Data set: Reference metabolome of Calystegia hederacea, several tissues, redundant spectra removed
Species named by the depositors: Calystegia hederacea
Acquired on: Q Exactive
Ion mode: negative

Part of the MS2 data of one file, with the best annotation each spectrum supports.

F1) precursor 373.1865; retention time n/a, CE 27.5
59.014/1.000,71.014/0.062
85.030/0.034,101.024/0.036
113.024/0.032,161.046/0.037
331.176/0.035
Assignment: Ion C18H29O8-, likely [M-H]- of C18H30O8; structure open.
Peak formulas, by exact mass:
- 59.014: C2H3O2-
- 71.014: C3H3O2-

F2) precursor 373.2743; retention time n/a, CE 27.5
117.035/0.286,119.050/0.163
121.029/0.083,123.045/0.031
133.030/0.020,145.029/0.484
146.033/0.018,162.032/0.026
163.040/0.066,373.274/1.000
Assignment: Ion C24H37O3-, likely [M-H]- of C24H38O3; structure open. Class: Cinnamic acids and derivatives.
Peak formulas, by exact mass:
- 117.035: C8H5O-
- 119.050: C8H7O-
- 121.029: C7H5O2-
- 123.045: C7H7O2-
- 133.030: C8H5O2-
- 145.029: C9H5O2-
- 163.040: C9H7O3-
- 373.274: precursor
Candidates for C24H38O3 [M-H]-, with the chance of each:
- CCCCCCCCCCCCCCCOC(=O)C=Cc1ccc(O)cc1 (in silico), p=0.17
- other, p=0.83

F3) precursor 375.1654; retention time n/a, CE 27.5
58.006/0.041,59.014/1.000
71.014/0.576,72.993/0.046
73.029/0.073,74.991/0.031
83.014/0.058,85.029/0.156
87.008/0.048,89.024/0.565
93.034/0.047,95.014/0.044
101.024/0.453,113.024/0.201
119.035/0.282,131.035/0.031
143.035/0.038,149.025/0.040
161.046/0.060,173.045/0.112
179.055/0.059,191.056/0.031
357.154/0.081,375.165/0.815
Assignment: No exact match. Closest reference: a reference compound, CC1=C(COC2OC(CO)C(O)C(O)C2O)C(C(CO)C(=O)O)CC1 ([M-H]- 361.1504), shifted by +14.0157 (+CH2). 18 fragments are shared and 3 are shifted. So [M-H]- of C17H28O9. Probably one more CH2 (methylated form or homolog); the site is not known. The link is tentative.
Peak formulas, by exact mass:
- 59.014: C2H3O2-
- 71.014: C3H3O2-
- 72.993: C2HO3-
- 73.029: C3H5O2-
- 83.014: C4H3O2-
- 85.029: C4H5O2-
- 87.008: C3H3O3-
- 89.024: C3H5O3-
- 95.014: C5H3O2-
- 101.024: C4H5O3-
- 113.024: C5H5O3-
- 119.035: C4H7O4-
- 131.035: C5H7O4-
- 143.035: C6H7O4-
- 161.046: C6H9O5-
- 375.165: precursor

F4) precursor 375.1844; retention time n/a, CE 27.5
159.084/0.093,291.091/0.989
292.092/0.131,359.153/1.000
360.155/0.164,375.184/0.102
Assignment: No confident match or formula.

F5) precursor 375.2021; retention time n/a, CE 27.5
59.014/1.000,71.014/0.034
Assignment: Ion formula C18H31O8-; adduct and structure open.
Peak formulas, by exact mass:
- 59.014: C2H3O2-

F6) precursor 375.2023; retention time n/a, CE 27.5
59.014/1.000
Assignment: Ion formula C18H31O8-; adduct and structure open.
Peak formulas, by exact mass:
- 59.014: C2H3O2-

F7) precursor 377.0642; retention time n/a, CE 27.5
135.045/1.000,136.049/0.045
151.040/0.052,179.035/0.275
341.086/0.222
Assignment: Ion C15H18ClO9-, likely [M+Cl]- of C15H18O9; structure open.
Peak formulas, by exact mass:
- 135.045: C8H7O2-
- 151.040: C8H7O3-
- 179.035: C9H7O4- loss of C6H11ClO5

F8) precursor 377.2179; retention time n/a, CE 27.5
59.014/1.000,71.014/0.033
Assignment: Ion formula C18H33O8-; adduct and structure open.
Peak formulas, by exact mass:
- 59.014: C2H3O2-

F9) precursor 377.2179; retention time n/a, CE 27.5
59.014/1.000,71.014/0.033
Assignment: Ion formula C18H33O8-; adduct and structure open.
Peak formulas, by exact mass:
- 59.014: C2H3O2-

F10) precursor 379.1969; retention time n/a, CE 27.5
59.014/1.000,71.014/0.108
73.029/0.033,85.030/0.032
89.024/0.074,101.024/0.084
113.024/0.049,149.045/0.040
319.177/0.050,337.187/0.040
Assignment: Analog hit: 2-(hydroxymethyl)-6-[[(1R,4S)-2,2,4-trimethyl-3-oxabicyclo[2.2.2]octan-5-yl]oxy]oxane-3,4,5-triol | CC1(C)OC2(C)CCC1CC2OC1OC(CO)C(O)C(O)C1O | [M+CH3COO]- | delta -12.0000 | -C. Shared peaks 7, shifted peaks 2. Ion C17H31O9-, neutral C15H28O7. Treat the relationship as a lead only.
Peak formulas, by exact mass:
- 59.014: C2H3O2-
- 71.014: C3H3O2-
- 73.029: C3H5O2-
- 85.030: C4H5O2-
- 89.024: C3H5O3-
- 101.024: C4H5O3-
- 113.024: C5H5O3-
- 149.045: C5H9O5-
- 319.177: C15H27O7- loss of C2H4O2

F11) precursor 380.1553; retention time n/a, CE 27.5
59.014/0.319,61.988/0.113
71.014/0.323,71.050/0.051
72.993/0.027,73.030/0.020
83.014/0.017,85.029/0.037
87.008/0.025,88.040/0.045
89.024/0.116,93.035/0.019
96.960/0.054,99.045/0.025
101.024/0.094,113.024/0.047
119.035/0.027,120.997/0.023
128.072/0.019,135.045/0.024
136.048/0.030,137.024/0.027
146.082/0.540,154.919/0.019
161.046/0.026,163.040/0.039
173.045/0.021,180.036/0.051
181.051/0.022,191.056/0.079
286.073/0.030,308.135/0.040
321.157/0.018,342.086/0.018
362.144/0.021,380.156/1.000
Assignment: Ion formula C15H26NO10-; adduct and structure open. Class: Fatty Acyls.
Peak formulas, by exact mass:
- 59.014: C2H3O2-
- 71.014: C3H3O2-
- 71.050: C4H7O-
- 72.993: C2HO3-
- 85.029: C4H5O2-
- 87.008: C3H3O3-
- 88.040: C3H6NO2-
- 89.024: C3H5O3-
- 99.045: C5H7O2-
- 101.024: C4H5O3-
- 113.024: C5H5O3-
- 119.035: C4H7O4-
- 135.045: C8H7O2-
- 137.024: C7H5O3-
- 146.082: C6H12NO3-
- 161.046: C6H9O5-
- 163.040: C9H7O3-
- 181.051: C9H9O4- loss of C6H17NO6
- 191.056: C7H11O6- loss of C8H15NO4
- 308.135: C12H22NO8- loss of C3H4O2
- 380.156: precursor

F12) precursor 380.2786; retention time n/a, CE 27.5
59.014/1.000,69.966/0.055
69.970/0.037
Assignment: Not annotated.

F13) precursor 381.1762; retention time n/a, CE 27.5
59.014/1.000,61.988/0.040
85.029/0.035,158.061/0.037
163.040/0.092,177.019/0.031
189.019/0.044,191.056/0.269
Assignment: Ion formula C16H29O10-; adduct and structure open.
Peak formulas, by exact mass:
- 59.014: C2H3O2-
- 163.040: C9H7O3-
- 191.056: C7H11O6- loss of C9H18O4

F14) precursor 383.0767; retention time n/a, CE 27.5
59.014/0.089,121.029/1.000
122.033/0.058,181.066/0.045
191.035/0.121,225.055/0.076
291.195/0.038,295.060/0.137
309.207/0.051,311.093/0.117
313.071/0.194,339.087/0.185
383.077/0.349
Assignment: Ion C20H15O8-, likely [M-H]- of C20H16O8; structure open.
Peak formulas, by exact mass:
- 59.014: C2H3O2-
- 121.029: C7H5O2-
- 181.066: C13H9O-
- 191.035: C10H7O4- loss of C10H8O4
- 225.055: C14H9O3- loss of C6H6O5
- 311.093: C18H15O5- loss of C2O3
- 339.087: C19H15O6- loss of CO2
- 383.077: precursor
Candidates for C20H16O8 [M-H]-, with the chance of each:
- O=C1OCCOC(=O)c2ccc(cc2)C(=O)OCCOC(=O)c2ccc1cc2, p=0.34
- O=C1OCCOC(=O)c2ccccc2C(=O)OCCOC(=O)c2ccccc21, p=0.15
- O=C1OCCOC(=O)c2cccc(c2)C(=O)OCCOC(=O)c2cccc1c2, p=0.09
- other, p=0.42

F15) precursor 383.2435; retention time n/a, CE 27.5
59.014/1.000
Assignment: Ion formula C21H35O6-; adduct and structure open.
Peak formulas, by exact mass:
- 59.014: C2H3O2-

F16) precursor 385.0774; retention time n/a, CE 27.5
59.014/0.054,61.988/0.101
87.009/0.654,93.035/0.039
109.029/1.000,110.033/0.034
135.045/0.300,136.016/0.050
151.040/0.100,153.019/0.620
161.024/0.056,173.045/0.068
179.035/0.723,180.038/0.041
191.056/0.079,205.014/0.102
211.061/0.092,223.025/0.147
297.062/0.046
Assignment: Ion formula C16H17O11-; adduct and structure open.
Peak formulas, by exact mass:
- 59.014: C2H3O2-
- 87.009: C3H3O3-
- 109.029: C6H5O2-
- 135.045: C8H7O2-
- 151.040: C8H7O3-
- 153.019: C7H5O4-
- 161.024: C9H5O3-
- 173.045: C7H9O5-
- 179.035: C9H7O4-
- 211.061: C10H11O5- loss of C6H6O6
- 223.025: C10H7O6- loss of C6H10O5
- 297.062: C13H13O8- loss of C3H4O3

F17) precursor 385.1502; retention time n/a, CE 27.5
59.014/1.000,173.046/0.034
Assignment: Ion formula C18H25O9-; adduct and structure open.
Peak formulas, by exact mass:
- 59.014: C2H3O2-

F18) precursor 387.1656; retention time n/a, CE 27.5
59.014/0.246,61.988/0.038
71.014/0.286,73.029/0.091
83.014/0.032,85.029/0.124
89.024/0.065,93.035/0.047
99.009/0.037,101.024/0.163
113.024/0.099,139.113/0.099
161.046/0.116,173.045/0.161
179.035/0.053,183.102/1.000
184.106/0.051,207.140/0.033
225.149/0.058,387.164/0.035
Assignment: Ion C18H27O9-, likely [M-H]- of C18H28O9; structure open.
Peak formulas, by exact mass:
- 59.014: C2H3O2-
- 71.014: C3H3O2-
- 73.029: C3H5O2-
- 85.029: C4H5O2-
- 89.024: C3H5O3-
- 93.035: C6H5O-
- 101.024: C4H5O3-
- 113.024: C5H5O3-
- 139.113: C9H15O-
- 161.046: C6H9O5-
- 173.045: C7H9O5-
- 179.035: C9H7O4-
- 183.102: C10H15O3-
- 225.149: C13H21O3- loss of C5H6O6
- 387.164: precursor
